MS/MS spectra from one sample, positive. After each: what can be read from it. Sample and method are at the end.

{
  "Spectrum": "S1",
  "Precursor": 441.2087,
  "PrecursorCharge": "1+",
  "peak_list": [[67.0545,0.084,"C5H7+"],[71.0494,0.765,"C4H7O+"],[79.0544,0.074,"C6H7+"],[81.0699,0.131,"C6H9+"],[85.0647,0.072,"C5H9O+"],[89.0596,0.117,"C4H9O2+"],[91.0542,0.417,"C7H7+"],[93.0698,0.137,"C7H9+"],[95.0855,0.183,"C7H11+"],[97.0648,0.093,"C6H9O+"],[105.0699,0.153,"C8H9+"],[107.0854,0.092,"C8H11+"],[109.1011,0.077,"C8H13+"],[119.0855,0.543,"C9H11+"],[120.0887,0.130],[133.1011,0.122],[135.1167,0.132,"C10H15+"],[159.1167,0.078,"C12H15+"],[161.1327,0.146,"C12H17+"],[179.1431,0.125,"C12H19O+"],[261.1461,0.119,"C14H22NaO3+"],[265.1777,0.067,"C14H26NaO3+"],[320.1544,0.105],[321.1662,0.270,"C16H26NaO5+"],[380.1761,0.313],[381.1498,0.115,"C17H26NaO8+ (C3H8O lost)"],[381.1873,0.512,"C18H30NaO7+ (C2H4O2 lost)"],[441.2076,1.000,"precursor"]]
}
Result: Likely formula C20H34O9 ([M+Na]+, ion C20H34NaO9+). Likely class: Carboxylic acids and derivatives. Retention time: 4.5 min.

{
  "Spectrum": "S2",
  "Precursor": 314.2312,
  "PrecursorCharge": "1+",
  "peak_list": [[56.0499,0.023],[60.0812,0.068,"C3H10N+"],[69.0701,0.040,"C5H9+"],[73.0286,0.025],[85.0284,1.000,"C4H5O2+"],[113.0596,0.033],[135.1167,0.024],[144.1018,0.027],[149.0596,0.022],[153.1273,0.083,"C10H17O+"],[157.0495,0.060,"C7H9O4+"],[171.1378,0.027],[255.1588,0.171,"C14H23O4+ (C3H9N lost)"],[268.1903,0.059,"C15H26NO3+ (C2H6O lost)"],[314.2316,0.415,"precursor"]]
}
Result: acylcarnitine; CAR 10:1; C17H31NO4; [M+H]+. Retention time: 4.5 min.

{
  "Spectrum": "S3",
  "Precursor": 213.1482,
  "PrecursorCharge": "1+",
  "peak_list": [[55.0547,0.029],[57.0339,0.034],[67.0545,0.115,"C5H7+"],[69.0701,0.054,"C5H9+"],[71.0494,0.551,"C4H7O+"],[79.0543,0.039],[81.0700,0.069,"C6H9+"],[83.0856,0.087,"C6H11+"],[93.0699,0.199,"C7H9+"],[95.0854,1.000,"C7H11+"],[96.0887,0.035],[97.0647,0.101,"C6H9O+"],[107.0854,0.241,"C8H11+"],[109.1011,0.099,"C8H13+"],[111.0804,0.025],[135.1167,0.332,"C10H15+ (C2H6O3 lost)"],[153.1273,0.162,"C10H17O+ (C2H4O2 lost)"]]
}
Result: The ion is C12H21O3+. Retention time: 4.5 min.

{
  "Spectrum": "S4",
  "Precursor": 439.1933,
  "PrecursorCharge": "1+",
  "peak_list": [[67.0544,0.021],[79.0543,0.016],[81.0700,0.031,"C6H9+"],[91.0541,0.040,"C7H7+"],[93.0699,0.035,"C7H9+"],[95.0854,0.020],[105.0699,0.051,"C8H9+"],[107.0855,0.039,"C8H11+"],[117.0698,0.025],[119.0855,0.102,"C9H11+"],[123.0804,0.072,"C8H11O+"],[131.0855,0.028,"C10H11+"],[133.1010,0.054],[135.1168,0.048,"C10H15+"],[159.1168,0.089,"C12H15+"],[177.1273,0.087,"C12H17O+"],[183.1015,0.043,"C10H15O3+"],[195.1381,0.018],[199.1330,0.022],[237.1484,0.046,"C14H21O3+"],[259.1302,0.030,"C14H20NaO3+"],[319.1513,0.298,"C16H24NaO5+"],[320.1539,0.022],[378.1604,0.017],[379.1727,0.662,"C18H28NaO7+ (C2H4O2 lost)"],[380.1756,0.053],[439.1934,1.000,"precursor"]]
}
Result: Likely formula C20H32O9 ([M+Na]+, ion C20H32NaO9+). Likely class: Carboxylic acids and derivatives. Retention time: 4.6 min.

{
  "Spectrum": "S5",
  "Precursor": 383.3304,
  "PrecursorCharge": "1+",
  "peak_list": [[67.0546,0.245,"C5H7+"],[69.0701,0.566,"C5H9+"],[81.0700,0.890,"C6H9+"],[85.0285,0.762],[85.0648,0.435,"C5H9O+"],[93.0698,0.438,"C7H9+"],[95.0854,0.529,"C7H11+"],[99.0804,0.645,"C6H11O+"],[105.0698,0.315,"C8H9+"],[107.0855,0.374,"C8H11+"],[109.1011,0.458,"C8H13+"],[119.0857,0.250,"C9H11+"],[121.1011,0.499,"C9H13+"],[131.0854,0.275,"C10H11+"],[133.1011,0.403],[135.1167,0.355,"C10H15+"],[145.1012,0.527,"C11H13+"],[147.1168,0.427,"C11H15+"],[159.1169,0.671,"C12H15+"],[161.1325,0.375,"C12H17+"],[185.1325,0.257,"C14H17+"],[187.1481,0.275,"C14H19+"],[213.1636,0.479,"C16H21+"],[253.1949,0.261,"C19H25+"],[255.2103,1.000,"C19H27+"],[297.0308,0.319],[323.1464,0.371],[383.3313,1.000,"precursor"]]
}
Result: The ion is C27H43O+. Likely class: Steroids and steroid derivatives. Retention time: 4.6 min.

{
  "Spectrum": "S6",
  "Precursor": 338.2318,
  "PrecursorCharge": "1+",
  "peak_list": [[60.0812,0.088,"C3H10N+"],[67.0545,0.023],[79.0543,0.068,"C6H7+"],[81.0700,0.034],[85.0284,1.000,"C4H5O2+"],[93.0698,0.060,"C7H9+"],[107.0855,0.036],[121.1010,0.027],[135.1167,0.022],[144.1019,0.030],[149.1324,0.163,"C11H17+"],[157.0496,0.029],[159.1167,0.021],[177.1273,0.051,"C12H17O+"],[195.1377,0.025],[279.1584,0.210,"C16H23O4+ (C3H9N lost)"],[338.2321,0.537,"precursor"]]
}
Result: Lipid: CAR 12:3 (C19H31NO4, [M+H]+). The chain is known only by its carbons and double bonds. Retention time: 4.6 min.

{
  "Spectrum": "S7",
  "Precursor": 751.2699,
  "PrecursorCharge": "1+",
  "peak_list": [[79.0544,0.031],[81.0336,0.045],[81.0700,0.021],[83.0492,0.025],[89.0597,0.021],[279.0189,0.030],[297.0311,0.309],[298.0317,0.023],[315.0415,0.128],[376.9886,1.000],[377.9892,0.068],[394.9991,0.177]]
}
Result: Unassigned. Retention time: 4.6 min.

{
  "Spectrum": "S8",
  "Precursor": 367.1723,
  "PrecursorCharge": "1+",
  "peak_list": [[79.0543,0.038],[81.0700,0.041,"C6H9+"],[93.0699,0.043,"C7H9+"],[95.0854,0.052,"C7H11+"],[105.0699,0.084,"C8H9+"],[107.0855,0.348,"C8H11+"],[119.0855,0.031],[121.1011,0.040,"C9H13+"],[123.0806,0.022],[123.1167,0.039],[147.1168,0.300,"C11H15+"],[165.1274,0.196,"C11H17O+"],[187.1091,0.034],[225.1487,0.112,"C13H21O3+"],[247.1302,0.354,"C13H20NaO3+"],[248.1336,0.021],[307.1508,1.000,"C15H24NaO5+ (C2H4O2 lost)"],[308.1542,0.072],[367.1726,0.840,"precursor"]]
}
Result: Likely formula C17H28O7 ([M+Na]+, ion C17H28NaO7+). Likely class: Carboxylic acids and derivatives. Retention time: 4.6 min.

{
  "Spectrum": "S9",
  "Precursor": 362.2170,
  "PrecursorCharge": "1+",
  "peak_list": [[55.0547,0.022],[67.0545,0.022],[71.0494,0.025],[79.0543,0.073,"C6H7+"],[81.0700,0.077,"C6H9+"],[91.0541,0.028],[93.0698,0.091,"C7H9+"],[95.0855,0.121,"C7H11+"],[105.0698,0.184,"C8H9+"],[107.0855,0.899,"C8H11+"],[108.0887,0.030],[109.0647,0.035],[111.0803,0.021],[119.0855,0.070,"C9H11+"],[121.1011,0.085,"C9H13+"],[123.0803,0.058,"C8H11O+"],[123.1167,0.073,"C9H15+"],[139.0752,0.049,"C8H11O2+"],[147.1167,1.000,"C11H15+"],[148.1200,0.053],[165.1274,0.566,"C11H17O+"],[166.1308,0.033],[183.1378,0.032],[199.0961,0.028],[225.1485,0.657,"C13H21O3+"],[226.1519,0.039],[243.1582,0.020],[285.1689,0.117,"C15H25O5+ (C2H7NO2 lost)"]]
}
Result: Likely formula C17H28O7 ([M+NH4]+, ion C17H32NO7+). Likely class: Carboxylic acids and derivatives. Retention time: 4.6 min.

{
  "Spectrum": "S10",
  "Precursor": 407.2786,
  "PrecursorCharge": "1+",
  "peak_list": [[81.0700,0.084,"C6H9+"],[95.0854,0.084,"C7H11+"],[107.0855,0.105,"C8H11+"],[109.1012,0.067,"C8H13+"],[119.0854,0.075,"C9H11+"],[121.1011,0.064,"C9H13+"],[133.1012,0.065],[145.1011,0.109,"C11H13+"],[147.1167,0.109,"C11H15+"],[157.1013,0.065,"C12H13+"],[159.1169,0.080,"C12H15+"],[161.1326,0.070,"C12H17+"],[197.1324,0.120,"C15H17+"],[199.1480,0.081,"C15H19+"],[213.1638,0.202,"C16H21+"],[227.1433,0.074],[231.1741,0.081,"C16H23O+"],[243.1377,0.458],[245.1534,0.088,"C16H21O2+"],[271.1689,0.084],[307.2411,0.386,"C23H31+"],[317.2254,0.062,"C24H29+ (H10O5 lost)"],[325.2520,0.108,"C23H33O+ (CH6O4 lost)"],[335.2365,0.278,"C24H31O+ (H8O4 lost)"],[353.2474,1.000,"C24H33O2+ (3 H2O lost)"],[354.2512,0.090],[371.2578,0.366,"C24H35O3+ (2 H2O lost)"],[389.2682,0.136,"C24H37O4+ (H2O lost)"]]
}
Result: [M+H]+ of 3-alpha-7-beta-12-keto (C24H38O5); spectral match. CC(CCC(=O)O)C1CCC2C3C(O)CC4CC(O)CCC4(C)C3CC(=O)C12C. Compound class: Lipids and lipid-like molecules > Steroids and steroid derivatives. Retention time: 4.6 min.

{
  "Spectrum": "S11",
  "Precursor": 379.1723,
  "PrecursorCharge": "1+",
  "peak_list": [[67.0545,0.032],[81.0700,0.079,"C6H9+"],[85.0285,0.038,"C4H5O2+"],[91.0541,0.049,"C7H7+"],[93.0698,0.086,"C7H9+"],[95.0855,0.049,"C7H11+"],[99.0803,0.031],[105.0700,0.043,"C8H9+"],[107.0855,0.069,"C8H11+"],[117.0697,0.046,"C9H9+"],[119.0855,0.097,"C9H11+"],[121.1011,0.123,"C9H13+"],[131.0856,0.046,"C10H11+"],[133.1010,0.056],[135.1167,0.092,"C10H15+"],[143.1064,0.040,"C8H15O2+"],[159.1167,0.086,"C12H15+"],[163.1117,0.047,"C11H15O+"],[177.1271,0.082,"C12H17O+"],[181.1221,0.047,"C11H17O2+"],[195.1376,0.034,"C12H19O2+"],[232.1178,0.055],[237.1482,0.053,"C14H21O3+"],[259.1300,0.092,"C14H20NaO3+"],[297.1695,0.040,"C16H25O5+ (C2H3NaO2 lost)"],[319.1512,0.845,"C16H24NaO5+ (C2H4O2 lost)"],[320.1540,0.059],[379.1727,1.000,"precursor"]]
}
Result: Likely formula C18H28O7 ([M+Na]+, ion C18H28NaO7+). Retention time: 4.7 min.

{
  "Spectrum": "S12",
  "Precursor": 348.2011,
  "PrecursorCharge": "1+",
  "peak_list": [[67.0545,0.042,"C5H7+"],[69.0701,0.135,"C5H9+"],[71.0494,0.107,"C4H7O+"],[79.0543,0.075,"C6H7+"],[81.0700,0.225,"C6H9+"],[83.0492,0.049,"C5H7O+"],[85.0648,0.043,"C5H9O+"],[91.0542,0.036],[93.0698,0.264,"C7H9+"],[95.0491,0.055,"C6H7O+"],[95.0854,0.061,"C7H11+"],[105.0699,0.063,"C8H9+"],[107.0855,0.223,"C8H11+"],[109.0646,0.039],[109.1011,0.224,"C8H13+"],[113.0596,0.040,"C6H9O2+"],[123.1167,0.076,"C9H15+"],[133.1011,0.434],[149.1324,0.027],[151.1117,1.000,"C10H15O+"],[152.1151,0.046],[169.1222,0.143,"C10H17O2+"],[183.1742,0.047,"C12H23O+"],[211.1328,0.439,"C12H19O3+"],[229.1436,0.033],[233.1559,0.044],[242.1609,0.029],[271.1535,0.188,"C14H23O5+ (C2H7NO2 lost)"]]
}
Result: Likely formula C16H26O7 ([M+NH4]+, ion C16H30NO7+). Retention time: 4.7 min.

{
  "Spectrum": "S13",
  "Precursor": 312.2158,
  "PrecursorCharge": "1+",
  "peak_list": [[60.0812,0.049,"C3H10N+"],[67.0545,0.040],[69.0701,0.026],[81.0700,0.108,"C6H9+"],[85.0284,1.000,"C4H5O2+"],[95.0491,0.041,"C6H7O+"],[109.1011,0.023],[123.1167,0.127,"C9H15+"],[133.1010,0.026],[144.1019,0.026],[151.1117,0.171,"C10H15O+"],[169.1222,0.213,"C10H17O2+"],[253.1431,0.356,"C14H21O4+ (C3H9N lost)"],[254.1465,0.020],[312.2160,0.338,"precursor"]]
}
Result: [M+H]+ of CAR 10:2, C17H29NO4 (rule-based lipid annotation). Retention time: 4.7 min.

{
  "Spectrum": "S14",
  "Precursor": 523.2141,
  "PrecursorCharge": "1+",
  "peak_list": [[71.0494,0.072,"C4H7O+"],[79.0544,0.061,"C6H7+"],[81.0700,0.081,"C6H9+"],[89.0597,0.074,"C4H9O2+"],[91.0541,0.078,"C7H7+"],[93.0698,0.067,"C7H9+"],[95.0491,0.088,"C6H7O+"],[105.0698,0.082,"C8H9+"],[109.0647,0.049,"C7H9O+"],[117.0698,0.628,"C9H9+"],[119.0854,0.058,"C9H11+"],[121.0647,0.064,"C8H9O+"],[129.0704,0.070,"C10H9+"],[131.0855,0.142,"C10H11+"],[141.0698,0.054,"C11H9+"],[143.0855,0.259,"C11H11+"],[145.1010,0.131,"C11H13+"],[155.0855,0.082,"C12H11+"],[157.1011,0.073,"C12H13+"],[159.1168,0.123,"C12H15+"],[183.1166,0.089,"C14H15+"],[201.1274,0.210,"C14H17O+"],[223.1095,0.075,"C14H16NaO+"],[283.1297,0.088,"C16H20NaO3+"],[343.1514,0.122,"C18H24NaO5+"],[403.1726,0.254,"C20H28NaO7+"],[463.1936,0.618,"C22H32NaO9+ (C2H4O2 lost)"],[523.2147,1.000,"precursor"]]
}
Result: Likely formula C24H36O11 ([M+Na]+, ion C24H36NaO11+). Retention time: 4.7 min.

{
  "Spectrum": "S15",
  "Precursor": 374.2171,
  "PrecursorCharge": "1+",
  "peak_list": [[71.0494,0.133,"C4H7O+"],[81.0700,0.188,"C6H9+"],[85.0285,0.132,"C4H5O2+"],[85.0649,0.122,"C5H9O+"],[91.0542,0.164,"C7H7+"],[93.0698,0.414,"C7H9+"],[95.0491,0.333,"C6H7O+"],[95.0855,0.199,"C7H11+"],[105.0698,0.173,"C8H9+"],[107.0855,0.301,"C8H11+"],[117.0698,0.163,"C9H9+"],[119.0855,0.607,"C9H11+"],[121.0648,0.117,"C8H9O+"],[121.1011,0.132,"C9H13+"],[131.0855,0.233,"C10H11+"],[133.1011,0.326],[135.1167,0.347,"C10H15+"],[147.1168,0.145,"C11H15+"],[149.1325,0.130,"C11H17+"],[159.1169,0.824,"C12H15+"],[161.1326,0.114,"C12H17+"],[177.1273,1.000,"C12H17O+"],[237.1484,0.249,"C14H21O3+"],[255.2103,0.260],[257.2262,0.133],[297.1692,0.195,"C16H25O5+ (C2H7NO2 lost)"],[355.2631,0.277],[356.2664,0.159]]
}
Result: Likely formula C18H28O7 ([M+NH4]+, ion C18H32NO7+). Retention time: 4.7 min.

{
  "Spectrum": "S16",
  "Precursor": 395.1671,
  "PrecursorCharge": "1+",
  "peak_list": [[67.0546,0.030,"C5H7+"],[69.0701,0.025,"C5H9+"],[81.0701,0.042,"C6H9+"],[84.0807,0.021],[85.0285,0.044,"C4H5O2+"],[89.0596,0.025,"C4H9O2+"],[91.0540,0.022,"C7H7+"],[93.0697,0.039,"C7H9+"],[95.0855,0.035,"C7H11+"],[105.0698,0.042,"C8H9+"],[107.0856,0.034,"C8H11+"],[109.1010,0.025,"C8H13+"],[119.0852,0.031,"C9H11+"],[133.1011,0.066],[135.1165,0.031,"C10H15+"],[147.1168,0.081,"C11H15+"],[157.1009,0.024,"C12H13+"],[175.1119,0.059,"C12H15O+"],[193.1220,0.047,"C12H17O2+"],[215.1041,0.024,"C12H16NaO2+"],[227.1646,0.035,"C13H23O3+"],[258.2422,0.026],[275.1252,0.106,"C14H20NaO4+"],[302.2682,0.025],[335.1462,0.301,"C16H24NaO6+ (C2H4O2 lost)"],[335.1817,0.025],[336.1510,0.032],[395.1671,1.000,"precursor"]]
}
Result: Likely formula C18H28O8 ([M+Na]+, ion C18H28NaO8+). Retention time: 4.7 min.
Possible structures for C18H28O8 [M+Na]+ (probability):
CC(=O)OC(C)CC(CC(CC1CCCC(=O)O1)OC(C)=O)OC(C)=O (in silico): 0.06
CC(=O)OC(C)C(OC(C)=O)C(OC(C)=O)C1(C)OC(=O)CCC1(C)C: 0.04
something else: 0.90

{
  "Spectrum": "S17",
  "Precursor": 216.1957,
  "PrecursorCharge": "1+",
  "peak_list": [[62.0604,0.025],[87.0441,0.089,"C4H7O2+"],[95.0855,0.026],[156.1748,0.142,"C10H22N+ (C2H4O2 lost)"],[174.1853,1.000,"C10H24NO+ (C2H2O lost)"],[175.1887,0.048],[198.1851,0.108,"C12H24NO+ (H2O lost)"],[216.1960,0.249,"precursor"]]
}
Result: The ion is C12H26NO2+. Likely class: Carboxylic acids and derivatives. Retention time: 4.7 min.

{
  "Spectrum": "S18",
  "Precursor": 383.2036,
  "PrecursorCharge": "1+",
  "peak_list": [[60.0812,0.218],[67.0545,0.142,"C5H7+"],[69.0702,0.086,"C5H9+"],[71.0494,0.331,"C4H7O+"],[79.0543,0.316,"C6H7+"],[81.0700,0.307,"C6H9+"],[85.0284,0.639,"C4H5O2+"],[85.0648,0.145,"C5H9O+"],[91.0542,0.128,"C7H7+"],[93.0698,0.560,"C7H9+"],[95.0855,0.326,"C7H11+"],[99.0804,0.200,"C6H11O+"],[105.0698,0.117,"C8H9+"],[107.0855,0.218,"C8H11+"],[109.1012,0.095,"C8H13+"],[119.0856,0.161,"C9H11+"],[121.1011,0.742,"C9H13+"],[133.1011,0.089],[135.1166,0.129,"C10H15+"],[161.1324,0.188,"C12H17+"],[163.1481,0.160,"C12H19+"],[181.1587,0.095,"C12H21O+"],[263.1254,0.237,"C13H20NaO4+"],[263.1616,0.258,"C14H24NaO3+"],[322.1706,0.127],[323.1461,0.828,"C15H24NaO6+ (C3H8O lost)"],[323.1828,0.551,"C16H28NaO5+ (C2H4O2 lost)"],[383.2048,1.000,"precursor"]]
}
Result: Likely formula C18H32O7 ([M+Na]+, ion C18H32NaO7+). Retention time: 4.8 min.

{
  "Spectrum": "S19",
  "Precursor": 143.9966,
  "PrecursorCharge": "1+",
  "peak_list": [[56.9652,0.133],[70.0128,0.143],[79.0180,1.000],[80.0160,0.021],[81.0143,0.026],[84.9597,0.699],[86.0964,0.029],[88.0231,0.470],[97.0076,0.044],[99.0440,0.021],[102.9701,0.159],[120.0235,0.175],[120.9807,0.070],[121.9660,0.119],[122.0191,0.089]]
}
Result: No confident match or formula. Retention time: 4.8 min.

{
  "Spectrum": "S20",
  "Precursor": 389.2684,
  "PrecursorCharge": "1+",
  "peak_list": [[81.0689,0.126,"C6H9+"],[85.0273,0.142],[88.0381,0.092],[89.0585,0.109],[93.0687,0.123],[95.0843,0.147],[105.0686,0.107],[107.0842,0.118],[109.0999,0.110],[119.0855,0.100,"C9H11+"],[121.1011,0.089,"C9H13+"],[131.0855,0.097,"C10H11+"],[133.1011,0.236],[145.1011,0.132,"C11H13+"],[147.1168,0.139,"C11H15+"],[157.1013,0.107,"C12H13+"],[159.1169,0.136,"C12H15+"],[171.1167,0.084,"C13H15+"],[193.1221,0.107,"C12H17O2+"],[197.1324,0.735,"C15H17+"],[211.1492,0.093],[215.1431,0.133,"C15H19O+"],[225.1640,0.104,"C17H21+"],[335.2365,0.168,"C24H31O+ (3 H2O lost)"],[353.2476,1.000,"C24H33O2+ (2 H2O lost)"],[354.2509,0.111],[371.2583,0.893,"C24H35O3+ (H2O lost)"],[372.2621,0.093]]
}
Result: The ion is C24H37O4+. Likely class: Steroids and steroid derivatives. Retention time: 4.8 min.

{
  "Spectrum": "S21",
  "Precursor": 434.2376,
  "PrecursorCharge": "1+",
  "peak_list": [[67.0545,0.042,"C5H7+"],[71.0494,0.082,"C4H7O+"],[79.0544,0.059,"C6H7+"],[81.0700,0.063,"C6H9+"],[85.0648,0.055,"C5H9O+"],[91.0542,0.108,"C7H7+"],[93.0698,0.139,"C7H9+"],[95.0491,0.399,"C6H7O+"],[95.0854,0.090,"C7H11+"],[97.0648,0.037],[105.0698,0.076,"C8H9+"],[107.0855,0.134,"C8H11+"],[109.1012,0.040,"C8H13+"],[111.0804,0.034],[117.0698,0.107,"C9H9+"],[119.0855,0.635,"C9H11+"],[121.0647,0.103,"C8H9O+"],[121.1013,0.038],[131.0855,0.150,"C10H11+"],[133.1011,0.193],[135.0804,0.060,"C9H11O+"],[135.1167,0.276,"C10H15+"],[149.1324,0.040,"C11H17+"],[159.1168,0.679,"C12H15+"],[177.1273,1.000,"C12H17O+"],[178.1304,0.046],[237.1483,0.287,"C14H21O3+"],[297.1689,0.198,"C16H25O5+"]]
}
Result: Likely formula C20H32O9 ([M+NH4]+, ion C20H36NO9+). Likely class: Carboxylic acids and derivatives. Retention time: 4.8 min.

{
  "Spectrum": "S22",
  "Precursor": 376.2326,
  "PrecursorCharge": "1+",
  "peak_list": [[67.0545,0.085,"C5H7+"],[79.0543,0.161,"C6H7+"],[81.0700,0.230,"C6H9+"],[83.0492,0.096,"C5H7O+"],[85.0648,0.060,"C5H9O+"],[91.0540,0.068,"C7H7+"],[93.0698,0.287,"C7H9+"],[95.0854,0.168,"C7H11+"],[97.0647,0.222,"C6H9O+"],[105.0698,0.333,"C8H9+"],[107.0855,0.091,"C8H11+"],[109.1011,0.289,"C8H13+"],[119.0854,0.284,"C9H11+"],[121.1011,0.661,"C9H13+"],[133.1011,0.222],[135.1167,0.151,"C10H15+"],[137.0960,0.130,"C9H13O+"],[137.1324,0.048,"C10H17+"],[160.1202,0.056],[161.1325,1.000,"C12H17+"],[162.1357,0.072],[177.1273,0.141,"C12H17O+"],[178.1307,0.207],[179.1434,0.312,"C12H19O+"],[197.1535,0.044,"C12H21O2+"],[239.1641,0.479,"C14H23O3+"],[299.1844,0.119,"C16H27O5+ (C2H7NO2 lost)"],[357.2695,0.072]]
}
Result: Likely formula C18H30O7 ([M+NH4]+, ion C18H34NO7+). Retention time: 4.8 min.

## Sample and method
Sample origin: Homo sapiens
MS platform: Q Exactive
Study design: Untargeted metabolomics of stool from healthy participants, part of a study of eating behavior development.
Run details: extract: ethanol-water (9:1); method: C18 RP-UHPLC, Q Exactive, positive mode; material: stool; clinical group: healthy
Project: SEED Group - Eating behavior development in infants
